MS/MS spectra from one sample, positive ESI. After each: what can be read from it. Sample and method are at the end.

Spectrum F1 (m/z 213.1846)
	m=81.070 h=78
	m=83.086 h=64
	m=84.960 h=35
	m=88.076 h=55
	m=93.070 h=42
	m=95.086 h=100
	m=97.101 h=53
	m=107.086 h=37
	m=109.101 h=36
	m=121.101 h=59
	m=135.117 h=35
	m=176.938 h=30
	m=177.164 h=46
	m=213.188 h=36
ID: C13H25O2+; most likely C13H24O2 as [M+H]+. No structure assigned. Elutes at 56 s.
Peak formulas, by exact mass: m/z 177.164 C13H21+ (2 H2O lost); m/z 109.101 C8H13+; m/z 107.086 C8H11+; m/z 97.101 C7H13+; m/z 95.086 C7H11+; m/z 93.070 C7H9+; m/z 83.086 C6H11+; m/z 81.070 C6H9+

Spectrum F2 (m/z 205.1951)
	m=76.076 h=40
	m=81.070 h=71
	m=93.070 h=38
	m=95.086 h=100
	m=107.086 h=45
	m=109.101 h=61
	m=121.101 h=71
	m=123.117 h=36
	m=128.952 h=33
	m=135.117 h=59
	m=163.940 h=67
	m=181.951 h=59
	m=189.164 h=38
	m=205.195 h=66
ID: Composition C15H25+; not identified further. Elutes at 79 s.
Peak formulas, by exact mass: m/z 205.195 C15H25+ precursor; m/z 189.164 C14H21+ (CH4 lost); m/z 109.101 C8H13+ (C7H12 lost); m/z 107.086 C8H11+ (C7H14 lost); m/z 95.086 C7H11+; m/z 93.070 C7H9+; m/z 81.070 C6H9+

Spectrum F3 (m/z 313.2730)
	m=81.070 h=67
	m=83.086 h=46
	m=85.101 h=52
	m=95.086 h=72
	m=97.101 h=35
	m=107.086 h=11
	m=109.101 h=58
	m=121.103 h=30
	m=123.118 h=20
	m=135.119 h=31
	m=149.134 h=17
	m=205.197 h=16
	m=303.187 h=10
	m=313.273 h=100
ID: Composition C19H37O3+; not identified further. Elutes at 86 s.
Peak formulas, by exact mass: m/z 313.273 C19H37O3+ precursor; m/z 109.101 C8H13+; m/z 107.086 C8H11+; m/z 97.101 C7H13+; m/z 95.086 C7H11+; m/z 85.101 C6H13+; m/z 83.086 C6H11+; m/z 81.070 C6H9+

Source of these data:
The study covers: Homo sapiens, Propionibacterium acnes
Mass spectrometer: Q Exactive
Preparation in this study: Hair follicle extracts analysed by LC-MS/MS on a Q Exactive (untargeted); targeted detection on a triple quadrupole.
Data set: hair follicles propimycin detection
